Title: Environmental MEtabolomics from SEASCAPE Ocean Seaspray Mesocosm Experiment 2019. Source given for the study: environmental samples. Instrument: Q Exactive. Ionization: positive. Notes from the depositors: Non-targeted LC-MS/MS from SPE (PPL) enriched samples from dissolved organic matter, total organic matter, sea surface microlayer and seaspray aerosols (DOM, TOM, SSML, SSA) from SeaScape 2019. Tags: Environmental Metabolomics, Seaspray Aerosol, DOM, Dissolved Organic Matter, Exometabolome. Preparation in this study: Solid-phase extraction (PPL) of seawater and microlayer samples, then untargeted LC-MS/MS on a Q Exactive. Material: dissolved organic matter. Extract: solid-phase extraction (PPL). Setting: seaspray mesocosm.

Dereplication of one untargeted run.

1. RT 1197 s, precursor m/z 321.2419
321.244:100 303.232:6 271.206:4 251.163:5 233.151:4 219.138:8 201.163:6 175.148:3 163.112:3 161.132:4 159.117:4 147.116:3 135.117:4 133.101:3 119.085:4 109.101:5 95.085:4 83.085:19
Unknown.

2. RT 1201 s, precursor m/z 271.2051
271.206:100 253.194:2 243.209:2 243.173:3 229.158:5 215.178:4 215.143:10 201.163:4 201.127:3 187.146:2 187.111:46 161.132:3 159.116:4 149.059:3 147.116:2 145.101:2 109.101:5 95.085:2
The ion is C19H27O+.
Peaks: 95.085: C7H11+ loss of C12H16O; 109.101: C8H13+ loss of C11H14O; 145.101: C11H13+ loss of C8H14O; 147.116: C11H15+ loss of C8H12O; 159.116: C12H15+ loss of C7H12O; 161.132: C12H17+ loss of C7H10O; 187.111: C13H15O+ loss of C6H12; 201.127: C14H17O+ loss of C5H10; 201.163: C15H21+ loss of C4H6O; 215.143: C15H19O+ loss of C4H8; 215.178: C16H23+ loss of C3H4O; 229.158: C16H21O+ loss of C3H6; 243.173: C17H23O+ loss of C2H4; 253.194: C19H25+ loss of H2O; 271.206: C19H27O+ (precursor)

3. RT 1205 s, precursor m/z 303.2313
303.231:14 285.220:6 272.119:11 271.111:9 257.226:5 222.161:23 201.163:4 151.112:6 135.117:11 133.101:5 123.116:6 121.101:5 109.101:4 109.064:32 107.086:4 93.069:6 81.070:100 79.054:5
The ion is C20H31O2+.
Peaks: 79.054: C6H7+; 81.070: C6H9+; 93.069: C7H9+; 107.086: C8H11+ loss of C12H20O2; 109.064: C7H9O+ loss of C13H22O; 109.101: C8H13+ loss of C12H18O2; 121.101: C9H13+ loss of C11H18O2; 123.116: C9H15+ loss of C11H16O2; 133.101: C10H13+ loss of C10H18O2; 135.117: C10H15+ loss of C10H16O2; 151.112: C10H15O+ loss of C10H16O; 201.163: C15H21+ loss of C5H10O2; 222.161: C14H22O2+•; 257.226: C19H29+ loss of CH2O2; 285.220: C20H29O+ loss of H2O; 303.231: C20H31O2+ (precursor)

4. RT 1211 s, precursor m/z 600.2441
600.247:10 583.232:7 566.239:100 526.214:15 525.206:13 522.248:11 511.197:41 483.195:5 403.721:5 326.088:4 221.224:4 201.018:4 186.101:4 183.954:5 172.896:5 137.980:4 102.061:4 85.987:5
Not annotated.

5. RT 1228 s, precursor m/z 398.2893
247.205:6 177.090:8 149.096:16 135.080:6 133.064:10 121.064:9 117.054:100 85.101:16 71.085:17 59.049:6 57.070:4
Ion C22H40NO5+, likely [M+NH4]+ of C22H36O5; structure open.
Peaks: 57.070: C4H9+; 59.049: C3H7O+; 71.085: C5H11+; 85.101: C6H13+; 117.054: C5H9O3+; 121.064: C8H9O+; 133.064: C9H9O+; 135.080: C9H11O+; 149.096: C10H13O+; 177.090: C11H13O2+; 247.205: C17H27O+ loss of C5H13NO4

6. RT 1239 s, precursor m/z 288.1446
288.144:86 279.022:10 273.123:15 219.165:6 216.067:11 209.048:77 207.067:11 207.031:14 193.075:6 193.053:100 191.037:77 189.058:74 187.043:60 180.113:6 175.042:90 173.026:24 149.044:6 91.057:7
No annotation.

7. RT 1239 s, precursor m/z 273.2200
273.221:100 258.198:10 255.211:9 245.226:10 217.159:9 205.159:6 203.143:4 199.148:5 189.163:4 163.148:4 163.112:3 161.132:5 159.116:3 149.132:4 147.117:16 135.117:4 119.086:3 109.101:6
The ion is C19H29O+.
Peaks: 109.101: C8H13+ loss of C11H16O; 119.086: C9H11+ loss of C10H18O; 135.117: C10H15+ loss of C9H14O; 147.117: C11H15+ loss of C8H14O; 149.132: C11H17+ loss of C8H12O; 159.116: C12H15+ loss of C7H14O; 161.132: C12H17+ loss of C7H12O; 163.112: C11H15O+ loss of C8H14; 163.148: C12H19+ loss of C7H10O; 189.163: C14H21+ loss of C5H8O; 199.148: C15H19+ loss of C4H10O; 203.143: C14H19O+ loss of C5H10; 205.159: C14H21O+ loss of C5H8; 217.159: C15H21O+ loss of C4H8; 245.226: C18H29+ loss of CO; 255.211: C19H27+ loss of H2O; 258.198: C18H26O+•; 273.221: C19H29O+ (precursor)

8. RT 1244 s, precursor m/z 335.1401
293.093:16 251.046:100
Ion C18H24O4P+, likely [M+H]+ of C18H23O4P; structure open. Likely class: Organic phosphoric acids and derivatives.
Peaks: 251.046: C12H12O4P+ loss of C6H12; 293.093: C15H18O4P+ loss of C3H6
Structure candidates for C18H23O4P [M+H]+, most likely first: bis(2-propan-2-ylphenyl) hydrogen phosphate, CC(C)c1ccccc1OP(=O)(O)Oc1ccccc1C(C)C: 0.06; bis(4-propan-2-ylphenyl) hydrogen phosphate, CC(C)c1ccc(OP(=O)(O)Oc2ccc(C(C)C)cc2)cc1: 0.06; bis(3-propan-2-ylphenyl) hydrogen phosphate, CC(C)c1cccc(OP(=O)(O)Oc2cccc(C(C)C)c2)c1: 0.06; not listed: 0.82

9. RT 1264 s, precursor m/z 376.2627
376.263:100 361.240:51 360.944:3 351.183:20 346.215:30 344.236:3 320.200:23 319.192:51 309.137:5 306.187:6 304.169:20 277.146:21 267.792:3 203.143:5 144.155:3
The ion is C26H34NO+.
Peaks: 203.143: C14H19O+ loss of C12H15N; 277.146: C19H19NO+•; 304.169: C21H22NO+ loss of C5H12; 319.192: C22H25NO+•; 320.200: C22H26NO+ loss of C4H8; 344.236: C25H30N+ loss of CH4O; 346.215: C24H28NO+ loss of C2H6; 361.240: C25H31NO+•; 376.263: C26H34NO+ (precursor)

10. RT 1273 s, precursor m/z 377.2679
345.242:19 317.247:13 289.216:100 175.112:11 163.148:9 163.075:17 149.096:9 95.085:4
Best ion formula, uncertain: C23H37O4+.
Peaks: 95.085: C7H11+; 149.096: C10H13O+; 163.075: C10H11O2+; 163.148: C12H19+; 175.112: C12H15O+; 289.216: C19H29O2+ loss of C4H8O2; 317.247: C21H33O2+ loss of C2H4O2; 345.242: C22H33O3+ loss of CH4O

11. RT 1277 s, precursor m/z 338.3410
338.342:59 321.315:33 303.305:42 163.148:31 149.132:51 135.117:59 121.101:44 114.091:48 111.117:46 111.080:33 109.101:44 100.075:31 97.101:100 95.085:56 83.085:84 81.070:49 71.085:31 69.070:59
[M+H]+ of FA 22:1 amide, C22H43NO; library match, given at the level the spectrum supports. The chain is known only by its carbons and double bonds. Class: fatty acid amide.
Peaks: 69.070: C5H9+; 71.085: C5H11+; 81.070: C6H9+; 83.085: C6H11+; 95.085: C7H11+; 97.101: C7H13+; 100.075: C5H10NO+; 109.101: C8H13+; 111.080: C7H11O+; 111.117: C8H15+; 114.091: C6H12NO+; 121.101: C9H13+; 135.117: C10H15+; 149.132: C11H17+ loss of C11H27NO; 163.148: C12H19+ loss of C10H25NO; 303.305: C22H39+ loss of H2O + NH3; 321.315: C22H41O+ loss of NH3; 338.342: C22H44NO+ (precursor)

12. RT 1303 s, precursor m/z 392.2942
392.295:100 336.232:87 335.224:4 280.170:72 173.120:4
Ion C27H38NO+, likely [M+H]+ of C27H37NO; structure open.
Peaks: 280.170: C19H22NO+ loss of C8H16; 336.232: C23H30NO+ loss of C4H8; 392.295: C27H38NO+ (precursor)
